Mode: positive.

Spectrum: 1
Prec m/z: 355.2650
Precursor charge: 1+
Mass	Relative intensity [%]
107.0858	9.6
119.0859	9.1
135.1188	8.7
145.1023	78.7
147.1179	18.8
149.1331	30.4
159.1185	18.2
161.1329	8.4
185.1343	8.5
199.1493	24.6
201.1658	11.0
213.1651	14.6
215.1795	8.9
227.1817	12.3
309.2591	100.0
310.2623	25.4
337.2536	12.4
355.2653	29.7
Ion formula C24H35O2+; adduct and structure open. Likely class: Steroids and steroid derivatives. May be an in-source fragment. Elutes at 337 s.
Peak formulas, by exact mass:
  m/z 355.2653 precursor
  m/z 337.2536 C24H33O+ (H2O lost)
  m/z 309.2591 C23H33+ (CH2O2 lost)
  m/z 227.1817 C17H23+
  m/z 215.1795 C16H23+
  m/z 213.1651 C16H21+
  m/z 201.1658 C15H21+
  m/z 199.1493 C15H19+
  m/z 185.1343 C14H17+
  m/z 161.1329 C12H17+
  m/z 159.1185 C12H15+
  m/z 149.1331 C11H17+
  m/z 147.1179 C11H15+
  m/z 145.1023 C11H13+
  m/z 135.1188 C10H15+
  m/z 119.0859 C9H11+
  m/z 107.0858 C8H11+

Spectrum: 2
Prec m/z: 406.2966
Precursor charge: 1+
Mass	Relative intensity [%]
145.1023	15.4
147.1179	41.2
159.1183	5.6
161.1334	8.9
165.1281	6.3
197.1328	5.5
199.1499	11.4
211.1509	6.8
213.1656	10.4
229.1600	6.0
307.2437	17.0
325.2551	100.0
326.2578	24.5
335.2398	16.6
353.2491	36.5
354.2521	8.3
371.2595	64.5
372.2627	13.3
Likely formula C24H36O4 ([M+NH4]+, ion C24H40NO4+). Elutes at 345 s.
Structure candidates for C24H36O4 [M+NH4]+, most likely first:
  3,12-Diketocholanic acid, CC(CCC(=O)O)C1CCC2C3CCC4CC(=O)CCC4(C)C3CC(=O)C12C: 45%
  3,7-Diketocholanic acid, CC(CCC(=O)O)C1CCC2C3C(=O)CC4CC(=O)CCC4(C)C3CCC12C: 7%
  not listed: 48%
Peak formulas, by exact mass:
  m/z 371.2595 C24H35O3+ (H2O + NH3 lost)
  m/z 353.2491 C24H33O2+ (2 H2O + NH3 lost)
  m/z 335.2398 C24H31O+ (H9NO3 lost)
  m/z 325.2551 C23H33O+ (CH7NO3 lost)
  m/z 307.2437 C23H31+ (CH9NO4 lost)
  m/z 229.1600 C16H21O+
  m/z 213.1656 C16H21+
  m/z 211.1509 C16H19+
  m/z 199.1499 C15H19+
  m/z 197.1328 C15H17+
  m/z 165.1281 C11H17O+
  m/z 161.1334 C12H17+
  m/z 159.1183 C12H15+
  m/z 147.1179 C11H15+
  m/z 145.1023 C11H13+

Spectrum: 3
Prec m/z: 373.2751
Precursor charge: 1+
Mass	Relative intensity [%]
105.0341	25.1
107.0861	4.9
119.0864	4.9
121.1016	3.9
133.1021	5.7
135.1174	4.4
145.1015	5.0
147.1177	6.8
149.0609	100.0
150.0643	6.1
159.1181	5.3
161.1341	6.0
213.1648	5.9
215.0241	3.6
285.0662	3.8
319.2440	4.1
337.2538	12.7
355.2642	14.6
Ion formula C24H37O3+; adduct and structure open. Elutes at 360 s.
Peak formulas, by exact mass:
  m/z 355.2642 C24H35O2+ (H2O lost)
  m/z 337.2538 C24H33O+ (2 H2O lost)
  m/z 319.2440 C24H31+ (3 H2O lost)
  m/z 213.1648 C16H21+
  m/z 161.1341 C12H17+
  m/z 159.1181 C12H15+
  m/z 149.0609 C9H9O2+
  m/z 147.1177 C11H15+
  m/z 145.1015 C11H13+
  m/z 135.1174 C10H15+
  m/z 133.1021 C10H13+
  m/z 119.0864 C9H11+
  m/z 107.0861 C8H11+
  m/z 105.0341 C7H5O+

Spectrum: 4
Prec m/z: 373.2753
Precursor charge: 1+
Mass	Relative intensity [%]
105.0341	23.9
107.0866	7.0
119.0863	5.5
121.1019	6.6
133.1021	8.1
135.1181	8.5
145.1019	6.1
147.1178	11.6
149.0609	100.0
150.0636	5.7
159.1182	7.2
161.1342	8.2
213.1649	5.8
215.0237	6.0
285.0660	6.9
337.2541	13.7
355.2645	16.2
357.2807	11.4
Ion formula C24H37O3+; adduct and structure open. Elutes at 359 s.
Peak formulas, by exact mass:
  m/z 355.2645 C24H35O2+ (H2O lost)
  m/z 337.2541 C24H33O+ (2 H2O lost)
  m/z 213.1649 C16H21+
  m/z 161.1342 C12H17+
  m/z 159.1182 C12H15+
  m/z 149.0609 C9H9O2+
  m/z 147.1178 C11H15+
  m/z 145.1019 C11H13+
  m/z 135.1181 C10H15+
  m/z 133.1021 C10H13+
  m/z 121.1019 C9H13+
  m/z 119.0863 C9H11+
  m/z 107.0866 C8H11+
  m/z 105.0341 C7H5O+

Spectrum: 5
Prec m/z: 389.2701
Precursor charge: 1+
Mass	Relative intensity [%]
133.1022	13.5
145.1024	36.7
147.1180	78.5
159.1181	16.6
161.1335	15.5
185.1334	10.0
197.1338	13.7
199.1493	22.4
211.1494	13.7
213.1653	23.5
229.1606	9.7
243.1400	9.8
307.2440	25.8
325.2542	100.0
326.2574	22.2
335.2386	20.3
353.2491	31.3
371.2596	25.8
Ion formula C24H37O4+; adduct and structure open. Likely class: Steroids and steroid derivatives. Elutes at 342 s.
Peak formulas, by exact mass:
  m/z 371.2596 C24H35O3+ (H2O lost)
  m/z 353.2491 C24H33O2+ (2 H2O lost)
  m/z 335.2386 C24H31O+ (3 H2O lost)
  m/z 325.2542 C23H33O+ (CH2O2 + H2O lost)
  m/z 307.2440 C23H31+ (CH6O4 lost)
  m/z 243.1400 C16H19O2+
  m/z 229.1606 C16H21O+
  m/z 213.1653 C16H21+
  m/z 211.1494 C16H19+
  m/z 199.1493 C15H19+
  m/z 197.1338 C15H17+
  m/z 185.1334 C14H17+
  m/z 161.1335 C12H17+
  m/z 159.1181 C12H15+
  m/z 147.1180 C11H15+
  m/z 145.1024 C11H13+
  m/z 133.1022 C10H13+

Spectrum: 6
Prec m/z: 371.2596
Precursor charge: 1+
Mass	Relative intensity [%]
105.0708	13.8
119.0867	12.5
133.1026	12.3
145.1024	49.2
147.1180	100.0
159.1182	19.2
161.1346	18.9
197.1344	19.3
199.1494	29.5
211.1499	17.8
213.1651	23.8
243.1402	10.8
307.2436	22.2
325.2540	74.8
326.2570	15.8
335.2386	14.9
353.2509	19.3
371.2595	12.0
Ion formula C24H35O3+; adduct and structure open. Likely class: Steroids and steroid derivatives. Elutes at 343 s.
Peak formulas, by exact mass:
  m/z 371.2595 precursor
  m/z 353.2509 C24H33O2+ (H2O lost)
  m/z 335.2386 C24H31O+ (2 H2O lost)
  m/z 325.2540 C23H33O+ (CH2O2 lost)
  m/z 307.2436 C23H31+ (CH2O2 + H2O lost)
  m/z 243.1402 C16H19O2+
  m/z 213.1651 C16H21+
  m/z 211.1499 C16H19+
  m/z 199.1494 C15H19+
  m/z 197.1344 C15H17+
  m/z 161.1346 C12H17+
  m/z 159.1182 C12H15+
  m/z 147.1180 C11H15+
  m/z 145.1024 C11H13+
  m/z 133.1026 C10H13+
  m/z 119.0867 C9H11+
  m/z 105.0708 C8H9+

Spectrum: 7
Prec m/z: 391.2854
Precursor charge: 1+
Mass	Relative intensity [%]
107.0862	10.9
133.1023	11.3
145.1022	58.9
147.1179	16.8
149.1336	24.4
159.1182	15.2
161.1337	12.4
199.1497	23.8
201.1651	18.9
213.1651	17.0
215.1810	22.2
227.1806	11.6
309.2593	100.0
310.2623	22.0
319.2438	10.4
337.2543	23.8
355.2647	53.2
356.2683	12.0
Neutral formula C24H38O4 ([M+H]+); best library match 12-Ketolithocholic acid, SMILES CC(CCC(=O)O)C1CCC2C3CCC4CC(O)CCC4(C)C3CC(=O)C12C. Class: Steroids and steroid derivatives. Elutes at 338 s.
Peak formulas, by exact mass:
  m/z 355.2647 C24H35O2+ (2 H2O lost)
  m/z 337.2543 C24H33O+ (3 H2O lost)
  m/z 319.2438 C24H31+ (H8O4 lost)
  m/z 309.2593 C23H33+ (CH6O4 lost)
  m/z 227.1806 C17H23+
  m/z 215.1810 C16H23+
  m/z 213.1651 C16H21+
  m/z 201.1651 C15H21+
  m/z 199.1497 C15H19+
  m/z 161.1337 C12H17+
  m/z 159.1182 C12H15+
  m/z 149.1336 C11H17+
  m/z 147.1179 C11H15+
  m/z 145.1022 C11H13+
  m/z 133.1023 C10H13+
  m/z 107.0862 C8H11+

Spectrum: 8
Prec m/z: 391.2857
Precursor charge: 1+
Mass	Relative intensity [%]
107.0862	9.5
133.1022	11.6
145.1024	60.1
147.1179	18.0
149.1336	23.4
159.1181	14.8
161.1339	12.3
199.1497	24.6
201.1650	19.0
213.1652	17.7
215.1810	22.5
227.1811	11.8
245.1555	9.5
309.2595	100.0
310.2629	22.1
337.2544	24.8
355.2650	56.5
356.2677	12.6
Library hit: 12-Ketolithocholic acid; C24H38O4; [M+H]+; CC(CCC(=O)O)C1CCC2C3CCC4CC(O)CCC4(C)C3CC(=O)C12C. Elutes at 339 s.
Peak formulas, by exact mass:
  m/z 355.2650 C24H35O2+ (2 H2O lost)
  m/z 337.2544 C24H33O+ (3 H2O lost)
  m/z 309.2595 C23H33+ (CH6O4 lost)
  m/z 245.1555 C16H21O2+
  m/z 227.1811 C17H23+
  m/z 215.1810 C16H23+
  m/z 213.1652 C16H21+
  m/z 201.1650 C15H21+
  m/z 199.1497 C15H19+
  m/z 161.1339 C12H17+
  m/z 159.1181 C12H15+
  m/z 149.1336 C11H17+
  m/z 147.1179 C11H15+
  m/z 145.1024 C11H13+
  m/z 133.1022 C10H13+
  m/z 107.0862 C8H11+

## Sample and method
Organism: Homo sapiens
MS platform: impact
Study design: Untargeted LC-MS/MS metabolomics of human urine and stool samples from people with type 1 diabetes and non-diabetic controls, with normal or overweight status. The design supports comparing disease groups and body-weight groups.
Material: Stool
Method: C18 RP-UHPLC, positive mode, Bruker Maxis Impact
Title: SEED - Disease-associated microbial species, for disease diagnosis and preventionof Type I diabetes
Tags: SEED Grants, GNPS, Metabolomics, Type 1 Diabetes
Accession: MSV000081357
